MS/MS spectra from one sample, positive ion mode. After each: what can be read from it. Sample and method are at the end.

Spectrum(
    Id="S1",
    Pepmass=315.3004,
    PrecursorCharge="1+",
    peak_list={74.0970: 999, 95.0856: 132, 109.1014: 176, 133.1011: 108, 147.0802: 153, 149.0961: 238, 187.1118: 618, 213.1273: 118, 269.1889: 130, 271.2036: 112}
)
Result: The ion is C18H39N2O2+. Another ion of the same compound would help confirm this. (p = 0.94). Retention time: 6.4 min.
Peak formulas, by exact mass: 74.0970 C4H12N+; 95.0856 C7H11+; 109.1014 C8H13+; 149.0961 C10H13O+

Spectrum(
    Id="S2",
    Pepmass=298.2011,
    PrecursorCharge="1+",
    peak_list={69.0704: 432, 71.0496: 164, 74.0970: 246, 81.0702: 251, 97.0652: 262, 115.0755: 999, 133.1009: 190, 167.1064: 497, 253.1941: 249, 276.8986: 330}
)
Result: The ion is C16H28NO4+. (p = 1.00). Retention time: 6.5 min.
Peak formulas, by exact mass: 69.0704 C5H9+; 71.0496 C4H7O+; 81.0702 C6H9+; 97.0652 C6H9O+; 115.0755 C6H11O2+; 167.1064 C10H15O2+

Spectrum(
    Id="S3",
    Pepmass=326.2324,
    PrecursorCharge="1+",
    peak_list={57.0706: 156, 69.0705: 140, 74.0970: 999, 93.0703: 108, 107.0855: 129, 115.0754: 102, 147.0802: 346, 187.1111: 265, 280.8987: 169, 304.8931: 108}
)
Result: The ion is C18H32NO4+. (p = 0.98). Retention time: 6.5 min.
Peak formulas, by exact mass: 57.0706 C4H9+; 69.0705 C5H9+; 93.0703 C7H9+; 107.0855 C8H11+; 115.0754 C6H11O2+; 147.0802 C10H11O+

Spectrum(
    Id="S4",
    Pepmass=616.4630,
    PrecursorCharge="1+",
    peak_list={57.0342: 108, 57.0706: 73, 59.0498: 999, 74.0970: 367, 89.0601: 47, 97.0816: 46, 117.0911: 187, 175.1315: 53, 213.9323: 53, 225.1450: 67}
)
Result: The ion is C30H66NO11+. Class: Organooxygen compounds. (p = 0.97). Retention time: 6.6 min.
Peak formulas, by exact mass: 57.0342 C3H5O+; 57.0706 C4H9+; 59.0498 C3H7O+; 89.0601 C4H9O2+; 117.0911 C6H13O2+

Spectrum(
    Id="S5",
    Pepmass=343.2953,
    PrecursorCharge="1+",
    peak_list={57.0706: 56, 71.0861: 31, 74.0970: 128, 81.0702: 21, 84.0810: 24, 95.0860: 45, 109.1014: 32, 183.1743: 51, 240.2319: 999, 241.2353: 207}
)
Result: The ion is C19H39N2O3+. Class: Carboxylic acids and derivatives. (p = 1.00). Retention time: 6.6 min.
Peak formulas, by exact mass: 57.0706 C4H9+; 74.0970 C4H12N+; 95.0860 C7H11+; 183.1743 C12H23O+; 240.2319 C15H30NO+

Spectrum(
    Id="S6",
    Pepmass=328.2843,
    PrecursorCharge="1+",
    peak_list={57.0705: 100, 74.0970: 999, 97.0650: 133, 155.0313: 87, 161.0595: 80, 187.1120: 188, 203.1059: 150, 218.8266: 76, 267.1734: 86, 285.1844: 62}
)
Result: The ion is C19H38NO3+. (p = 0.98). Retention time: 7.0 min.
Peak formulas, by exact mass: 57.0705 C4H9+; 74.0970 C4H12N+; 97.0650 C6H9O+

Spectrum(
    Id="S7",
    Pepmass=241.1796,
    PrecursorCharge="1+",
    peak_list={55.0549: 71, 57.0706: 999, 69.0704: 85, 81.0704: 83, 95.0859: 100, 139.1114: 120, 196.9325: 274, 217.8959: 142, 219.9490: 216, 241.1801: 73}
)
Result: The ion is C14H25O3+. (p = 0.96). Retention time: 7.0 min.
Peak formulas, by exact mass: 55.0549 C4H7+; 57.0706 C4H9+; 69.0704 C5H9+; 81.0704 C6H9+; 95.0859 C7H11+; 139.1114 C9H15O+; 241.1801 C14H25O3+ precursor

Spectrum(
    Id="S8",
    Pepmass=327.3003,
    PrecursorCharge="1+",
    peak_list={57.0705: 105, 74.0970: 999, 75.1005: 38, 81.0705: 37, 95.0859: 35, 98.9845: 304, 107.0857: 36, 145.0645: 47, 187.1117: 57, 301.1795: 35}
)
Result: The ion is C19H39N2O2+. (p = 0.99). Retention time: 7.3 min.
Peak formulas, by exact mass: 57.0705 C4H9+; 74.0970 C4H12N+

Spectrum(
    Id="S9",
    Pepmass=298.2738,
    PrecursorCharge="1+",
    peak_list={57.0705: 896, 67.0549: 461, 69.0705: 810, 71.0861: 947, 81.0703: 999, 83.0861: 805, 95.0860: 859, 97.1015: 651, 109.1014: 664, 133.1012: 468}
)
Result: The ion is C18H36NO2+. (p = 1.00). Retention time: 7.5 min.
Peak formulas, by exact mass: 57.0705 C4H9+; 67.0549 C5H7+; 69.0705 C5H9+; 71.0861 C5H11+; 81.0703 C6H9+; 83.0861 C6H11+; 95.0860 C7H11+; 97.1015 C7H13+; 109.1014 C8H13+

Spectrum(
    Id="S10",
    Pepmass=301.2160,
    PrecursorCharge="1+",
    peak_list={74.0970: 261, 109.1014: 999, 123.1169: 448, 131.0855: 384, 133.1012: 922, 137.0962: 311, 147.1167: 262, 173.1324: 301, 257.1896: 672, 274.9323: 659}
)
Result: The ion is C20H29O2+. (p = 1.00). Retention time: 7.7 min.
Peak formulas, by exact mass: 109.1014 C8H13+; 123.1169 C9H15+; 131.0855 C10H11+; 137.0962 C9H13O+; 147.1167 C11H15+; 173.1324 C13H17+; 257.1896 C18H25O+ (loss of C2H4O)

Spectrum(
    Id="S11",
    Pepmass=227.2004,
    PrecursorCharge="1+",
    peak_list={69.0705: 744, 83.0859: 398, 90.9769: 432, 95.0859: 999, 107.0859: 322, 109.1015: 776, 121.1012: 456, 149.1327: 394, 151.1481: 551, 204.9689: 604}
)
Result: Ion C14H27O2+, likely [M+H]+ of C14H26O2; structure open. (p = 0.92). Retention time: 7.7 min.
Peak formulas, by exact mass: 69.0705 C5H9+; 83.0859 C6H11+; 95.0859 C7H11+; 107.0859 C8H11+; 109.1015 C8H13+; 149.1327 C11H17+ (loss of C3H10O2); 151.1481 C11H19+ (loss of C3H8O2)

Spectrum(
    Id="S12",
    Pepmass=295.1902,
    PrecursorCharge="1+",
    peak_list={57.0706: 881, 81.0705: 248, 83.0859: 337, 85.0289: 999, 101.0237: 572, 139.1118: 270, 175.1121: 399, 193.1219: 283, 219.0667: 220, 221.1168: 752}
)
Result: The ion is C17H27O4+. (p = 1.00). Retention time: 7.7 min.
Peak formulas, by exact mass: 57.0706 C4H9+; 81.0705 C6H9+; 83.0859 C6H11+; 85.0289 C4H5O2+; 101.0237 C4H5O3+; 139.1118 C9H15O+; 175.1121 C12H15O+; 193.1219 C12H17O2+; 221.1168 C13H17O3+ (loss of C4H10O)

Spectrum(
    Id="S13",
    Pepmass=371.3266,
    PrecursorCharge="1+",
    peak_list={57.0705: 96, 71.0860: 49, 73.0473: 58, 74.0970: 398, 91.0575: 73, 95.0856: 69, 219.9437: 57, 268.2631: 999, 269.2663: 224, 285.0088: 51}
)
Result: The ion is C21H43N2O3+. (p = 1.00). Retention time: 7.8 min.
Peak formulas, by exact mass: 57.0705 C4H9+; 71.0860 C5H11+; 74.0970 C4H12N+; 95.0856 C7H11+; 268.2631 C17H34NO+

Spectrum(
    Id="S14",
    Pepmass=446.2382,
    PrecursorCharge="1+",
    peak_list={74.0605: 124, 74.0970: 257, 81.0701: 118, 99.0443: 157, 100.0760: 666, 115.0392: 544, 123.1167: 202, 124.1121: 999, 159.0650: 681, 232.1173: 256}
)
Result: The ion is C21H36NO9+. (p = 0.91). Retention time: 7.9 min.
Peak formulas, by exact mass: 74.0605 C3H8NO+; 74.0970 C4H12N+; 81.0701 C6H9+; 99.0443 C5H7O2+; 100.0760 C5H10NO+; 115.0392 C5H7O3+; 123.1167 C9H15+; 124.1121 C8H14N+; 159.0650 C7H11O4+

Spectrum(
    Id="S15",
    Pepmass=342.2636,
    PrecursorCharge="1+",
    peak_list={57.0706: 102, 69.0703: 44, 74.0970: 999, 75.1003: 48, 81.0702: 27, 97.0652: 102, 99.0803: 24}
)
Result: The ion is C19H36NO4+. (p = 1.00). Retention time: 7.9 min.
Peak formulas, by exact mass: 57.0706 C4H9+; 69.0703 C5H9+; 74.0970 C4H12N+; 97.0652 C6H9O+

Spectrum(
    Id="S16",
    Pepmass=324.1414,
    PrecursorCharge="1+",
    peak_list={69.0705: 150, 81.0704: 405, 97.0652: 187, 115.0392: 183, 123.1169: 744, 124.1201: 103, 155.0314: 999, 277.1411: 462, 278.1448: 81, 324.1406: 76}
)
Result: Ion C14H23NNaO6+, likely [M+Na]+ of C14H23NO6; structure open. Class: Fatty Acyls. (p = 0.95). Retention time: 8.0 min.
Peak formulas, by exact mass: 69.0705 C5H9+; 81.0704 C6H9+; 97.0652 C6H9O+; 115.0392 C5H7O3+; 123.1169 C9H15+; 155.0314 C5H8NaO4+; 324.1406 C14H23NNaO6+ precursor

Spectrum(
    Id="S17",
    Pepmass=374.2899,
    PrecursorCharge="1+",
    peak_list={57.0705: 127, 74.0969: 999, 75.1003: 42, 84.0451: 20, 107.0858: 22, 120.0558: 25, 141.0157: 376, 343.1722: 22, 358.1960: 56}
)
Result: The ion is C20H40NO5+. (p = 0.94). Retention time: 8.1 min.
Peak formulas, by exact mass: 57.0705 C4H9+; 74.0969 C4H12N+

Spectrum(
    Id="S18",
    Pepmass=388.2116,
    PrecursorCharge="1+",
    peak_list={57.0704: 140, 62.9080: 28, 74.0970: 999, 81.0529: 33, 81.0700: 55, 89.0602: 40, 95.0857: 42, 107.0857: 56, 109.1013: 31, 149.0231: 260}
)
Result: Best ion formula, uncertain: C22H30NO5+. (p = 0.58). Retention time: 8.3 min.
Peak formulas, by exact mass: 57.0704 C4H9+; 81.0700 C6H9+; 95.0857 C7H11+; 107.0857 C8H11+; 149.0231 C8H5O3+

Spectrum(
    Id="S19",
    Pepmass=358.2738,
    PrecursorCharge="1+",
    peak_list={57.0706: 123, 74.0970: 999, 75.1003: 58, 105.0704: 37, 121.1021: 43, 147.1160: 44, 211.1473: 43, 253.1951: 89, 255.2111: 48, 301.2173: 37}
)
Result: The ion is C23H36NO2+. Another ion of the same compound would help confirm this. (p = 0.90). Retention time: 8.5 min.
Peak formulas, by exact mass: 57.0706 C4H9+; 74.0970 C4H12N+; 253.1951 C19H25+; 255.2111 C19H27+

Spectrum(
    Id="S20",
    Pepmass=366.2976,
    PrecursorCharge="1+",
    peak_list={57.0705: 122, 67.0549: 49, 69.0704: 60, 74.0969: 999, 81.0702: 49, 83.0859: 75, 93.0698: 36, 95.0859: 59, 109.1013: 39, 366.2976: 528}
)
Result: The ion is C20H41NNaO3+. Another ion of the same compound would help confirm this. (p = 0.97). Retention time: 8.7 min.
Peak formulas, by exact mass: 57.0705 C4H9+; 67.0549 C5H7+; 69.0704 C5H9+; 74.0969 C4H12N+; 81.0702 C6H9+; 83.0859 C6H11+; 95.0859 C7H11+; 366.2976 C20H41NNaO3+ precursor

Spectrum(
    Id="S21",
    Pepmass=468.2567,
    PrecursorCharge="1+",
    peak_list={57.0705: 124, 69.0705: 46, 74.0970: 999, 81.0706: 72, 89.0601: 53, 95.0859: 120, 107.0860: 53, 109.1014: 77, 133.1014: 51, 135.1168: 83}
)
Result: The ion is C22H39NNaO8+. Another ion of the same compound would help confirm this. (p = 0.91). Retention time: 8.7 min.
Peak formulas, by exact mass: 57.0705 C4H9+; 69.0705 C5H9+; 74.0970 C4H12N+; 81.0706 C6H9+; 89.0601 C4H9O2+; 95.0859 C7H11+; 107.0860 C8H11+; 109.1014 C8H13+; 135.1168 C10H15+

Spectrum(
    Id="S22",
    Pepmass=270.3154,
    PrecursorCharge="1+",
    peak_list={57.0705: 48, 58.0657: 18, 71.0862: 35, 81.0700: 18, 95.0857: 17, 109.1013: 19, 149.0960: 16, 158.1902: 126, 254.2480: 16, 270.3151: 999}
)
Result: The ion is C18H40N+. (p = 0.97). Retention time: 8.8 min.
Peak formulas, by exact mass: 57.0705 C4H9+; 58.0657 C3H8N+; 71.0862 C5H11+; 158.1902 C10H24N+; 270.3151 C18H40N+ precursor

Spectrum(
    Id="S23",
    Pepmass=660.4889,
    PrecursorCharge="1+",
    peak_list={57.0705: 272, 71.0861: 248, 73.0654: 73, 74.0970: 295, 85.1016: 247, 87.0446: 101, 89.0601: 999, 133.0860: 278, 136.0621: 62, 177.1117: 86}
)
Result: The ion is C32H70NO12+. Class: Organooxygen compounds. (p = 1.00). Retention time: 8.8 min.
Peak formulas, by exact mass: 57.0705 C4H9+; 71.0861 C5H11+; 73.0654 C4H9O+; 85.1016 C6H13+; 87.0446 C4H7O2+; 89.0601 C4H9O2+; 177.1117 C8H17O4+

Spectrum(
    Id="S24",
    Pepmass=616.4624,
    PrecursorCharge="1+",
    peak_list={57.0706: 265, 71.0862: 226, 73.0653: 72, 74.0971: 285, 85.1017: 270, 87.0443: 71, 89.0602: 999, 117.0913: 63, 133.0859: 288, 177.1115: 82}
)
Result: The ion is C30H66NO11+. Class: Organooxygen compounds. (p = 0.99). Retention time: 8.8 min.
Peak formulas, by exact mass: 57.0706 C4H9+; 71.0862 C5H11+; 73.0653 C4H9O+; 85.1017 C6H13+; 87.0443 C4H7O2+; 89.0602 C4H9O2+; 117.0913 C6H13O2+

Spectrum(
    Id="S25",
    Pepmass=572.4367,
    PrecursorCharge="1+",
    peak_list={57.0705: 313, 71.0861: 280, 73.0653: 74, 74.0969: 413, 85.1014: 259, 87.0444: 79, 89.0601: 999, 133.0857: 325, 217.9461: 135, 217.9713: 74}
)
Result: The ion is C28H62NO10+. Class: Organooxygen compounds. (p = 1.00). Retention time: 8.9 min.
Peak formulas, by exact mass: 57.0705 C4H9+; 71.0861 C5H11+; 73.0653 C4H9O+; 85.1014 C6H13+; 87.0444 C4H7O2+; 89.0601 C4H9O2+

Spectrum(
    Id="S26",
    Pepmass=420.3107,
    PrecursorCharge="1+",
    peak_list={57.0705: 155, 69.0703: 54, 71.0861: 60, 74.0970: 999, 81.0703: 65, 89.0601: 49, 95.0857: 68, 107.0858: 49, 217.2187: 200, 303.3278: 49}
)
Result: The ion is C25H42NO4+. (p = 0.98). Retention time: 8.9 min.
Peak formulas, by exact mass: 57.0705 C4H9+; 69.0703 C5H9+; 71.0861 C5H11+; 74.0970 C4H12N+; 81.0703 C6H9+; 95.0857 C7H11+; 107.0858 C8H11+

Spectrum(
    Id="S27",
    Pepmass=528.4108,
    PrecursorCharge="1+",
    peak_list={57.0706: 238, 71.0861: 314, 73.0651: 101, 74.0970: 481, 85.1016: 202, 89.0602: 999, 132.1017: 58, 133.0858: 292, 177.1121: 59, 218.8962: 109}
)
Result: The ion is C26H58NO9+. Class: Organooxygen compounds. (p = 0.96). Retention time: 8.9 min.
Peak formulas, by exact mass: 57.0706 C4H9+; 71.0861 C5H11+; 73.0651 C4H9O+; 85.1016 C6H13+; 89.0602 C4H9O2+; 177.1121 C8H17O4+

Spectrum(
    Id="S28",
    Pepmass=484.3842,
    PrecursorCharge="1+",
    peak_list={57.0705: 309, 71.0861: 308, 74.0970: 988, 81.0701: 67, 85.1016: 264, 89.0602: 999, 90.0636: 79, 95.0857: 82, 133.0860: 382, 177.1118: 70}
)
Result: The ion is C24H54NO8+. Class: Organooxygen compounds. (p = 0.92). Retention time: 8.9 min.
Peak formulas, by exact mass: 57.0705 C4H9+; 71.0861 C5H11+; 81.0701 C6H9+; 85.1016 C6H13+; 89.0602 C4H9O2+; 95.0857 C7H11+; 177.1118 C8H17O4+

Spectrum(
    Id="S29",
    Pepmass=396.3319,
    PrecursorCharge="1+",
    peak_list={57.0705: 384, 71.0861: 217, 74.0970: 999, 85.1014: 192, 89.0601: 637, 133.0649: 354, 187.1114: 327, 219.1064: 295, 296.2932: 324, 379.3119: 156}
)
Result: The ion is C20H46NO6+. Class: Organooxygen compounds. (p = 0.95). Retention time: 9.0 min.
Peak formulas, by exact mass: 57.0705 C4H9+; 71.0861 C5H11+; 85.1014 C6H13+; 89.0601 C4H9O2+; 133.0649 C9H9O+

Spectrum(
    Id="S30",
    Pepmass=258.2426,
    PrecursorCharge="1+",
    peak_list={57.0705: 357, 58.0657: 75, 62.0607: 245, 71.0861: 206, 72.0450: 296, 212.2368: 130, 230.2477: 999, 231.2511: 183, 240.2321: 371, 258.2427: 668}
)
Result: Ion C15H32NO2+, likely [M+H]+ of C15H31NO2; structure open. Class: Carboxylic acids and derivatives. (p = 0.92). Retention time: 9.1 min.
Chance of each structure for C15H31NO2 [M+H]+: CCCCCCCCCCCCN(C=O)CCO (in silico): 20%; something else: 80%
Peak formulas, by exact mass: 57.0705 C4H9+; 58.0657 C3H8N+; 62.0607 C2H8NO+; 71.0861 C5H11+; 72.0450 C3H6NO+; 212.2368 C14H30N+ (loss of CH2O2); 230.2477 C14H32NO+ (loss of CO); 240.2321 C15H30NO+ (loss of H2O); 258.2427 C15H32NO2+ precursor

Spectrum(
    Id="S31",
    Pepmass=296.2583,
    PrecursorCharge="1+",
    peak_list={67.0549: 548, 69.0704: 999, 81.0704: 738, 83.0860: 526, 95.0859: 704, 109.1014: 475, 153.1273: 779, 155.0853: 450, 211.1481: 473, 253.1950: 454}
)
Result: The ion is C18H34NO2+. (p = 1.00). Retention time: 9.1 min.
Peak formulas, by exact mass: 67.0549 C5H7+; 69.0704 C5H9+; 81.0704 C6H9+; 83.0860 C6H11+; 95.0859 C7H11+; 109.1014 C8H13+; 153.1273 C10H17O+

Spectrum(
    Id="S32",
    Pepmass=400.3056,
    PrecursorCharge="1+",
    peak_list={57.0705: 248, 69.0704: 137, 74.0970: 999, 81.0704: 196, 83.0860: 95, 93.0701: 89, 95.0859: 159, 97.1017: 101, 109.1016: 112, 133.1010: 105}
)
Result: The ion is C22H42NO5+. (p = 0.99). Retention time: 9.1 min.
Peak formulas, by exact mass: 57.0705 C4H9+; 69.0704 C5H9+; 74.0970 C4H12N+; 81.0704 C6H9+; 83.0860 C6H11+; 93.0701 C7H9+; 95.0859 C7H11+; 97.1017 C7H13+; 109.1016 C8H13+

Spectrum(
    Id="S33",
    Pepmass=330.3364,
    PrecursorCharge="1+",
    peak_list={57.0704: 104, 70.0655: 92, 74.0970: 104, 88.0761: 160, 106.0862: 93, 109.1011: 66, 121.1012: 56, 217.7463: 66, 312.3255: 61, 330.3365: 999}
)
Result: The ion is C20H44NO2+. (p = 1.00). Retention time: 9.1 min.
Peak formulas, by exact mass: 57.0704 C4H9+; 109.1011 C8H13+; 330.3365 C20H44NO2+ precursor

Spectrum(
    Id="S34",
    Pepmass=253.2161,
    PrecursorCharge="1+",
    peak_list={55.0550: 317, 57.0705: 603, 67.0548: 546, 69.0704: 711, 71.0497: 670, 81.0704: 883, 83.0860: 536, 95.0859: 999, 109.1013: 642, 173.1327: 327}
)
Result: The ion is C16H29O2+. Class: Fatty Acyls. (p = 1.00). Retention time: 9.1 min.
Peak formulas, by exact mass: 55.0550 C4H7+; 57.0705 C4H9+; 67.0548 C5H7+; 69.0704 C5H9+; 71.0497 C4H7O+; 81.0704 C6H9+; 83.0860 C6H11+; 95.0859 C7H11+; 109.1013 C8H13+; 173.1327 C13H17+ (loss of C3H12O2)

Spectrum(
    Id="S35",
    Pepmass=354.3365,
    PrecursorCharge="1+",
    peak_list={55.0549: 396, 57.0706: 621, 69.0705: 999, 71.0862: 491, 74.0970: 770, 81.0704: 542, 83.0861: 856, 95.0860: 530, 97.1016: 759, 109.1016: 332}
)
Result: The ion is C22H44NO2+. (p = 1.00). Retention time: 9.2 min.
Peak formulas, by exact mass: 55.0549 C4H7+; 57.0706 C4H9+; 69.0705 C5H9+; 71.0862 C5H11+; 74.0970 C4H12N+; 81.0704 C6H9+; 83.0861 C6H11+; 95.0860 C7H11+; 97.1016 C7H13+; 109.1016 C8H13+

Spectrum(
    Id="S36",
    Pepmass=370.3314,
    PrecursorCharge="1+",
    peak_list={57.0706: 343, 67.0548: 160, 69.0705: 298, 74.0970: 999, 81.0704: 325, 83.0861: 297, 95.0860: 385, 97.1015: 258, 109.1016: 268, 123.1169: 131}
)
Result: The ion is C22H44NO3+. (p = 1.00). Retention time: 9.3 min.
Peak formulas, by exact mass: 57.0706 C4H9+; 67.0548 C5H7+; 69.0705 C5H9+; 81.0704 C6H9+; 83.0861 C6H11+; 95.0860 C7H11+; 97.1015 C7H13+; 109.1016 C8H13+; 123.1169 C9H15+

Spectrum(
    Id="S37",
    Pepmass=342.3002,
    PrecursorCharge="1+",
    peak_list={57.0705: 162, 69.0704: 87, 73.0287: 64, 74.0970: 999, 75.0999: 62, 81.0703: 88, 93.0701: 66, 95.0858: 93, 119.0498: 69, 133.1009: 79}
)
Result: The ion is C20H40NO3+. (p = 1.00). Retention time: 9.4 min.
Peak formulas, by exact mass: 57.0705 C4H9+; 69.0704 C5H9+; 73.0287 C3H5O2+; 74.0970 C4H12N+; 81.0703 C6H9+; 93.0701 C7H9+; 95.0858 C7H11+; 119.0498 C8H7O+

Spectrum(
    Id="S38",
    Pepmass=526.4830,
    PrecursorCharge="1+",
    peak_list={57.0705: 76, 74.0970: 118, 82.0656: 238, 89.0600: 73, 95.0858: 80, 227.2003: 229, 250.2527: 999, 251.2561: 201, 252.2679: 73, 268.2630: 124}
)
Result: The ion is C32H64NO4+. (p = 1.00). Retention time: 9.4 min.
Peak formulas, by exact mass: 57.0705 C4H9+; 74.0970 C4H12N+; 82.0656 C5H8N+; 95.0858 C7H11+; 227.2003 C14H27O2+; 250.2527 C17H32N+; 268.2630 C17H34NO+

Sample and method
Source given for the study: environmental samples
Mass spectrometer: Q Exactive HF
Preparation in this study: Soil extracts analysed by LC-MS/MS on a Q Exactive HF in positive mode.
This injection: setting: forest; material: forest soil; method: positive mode LC-MS/MS, Q Exactive HF
Project: Tuebingen Forest Soil Meta-Metabolome
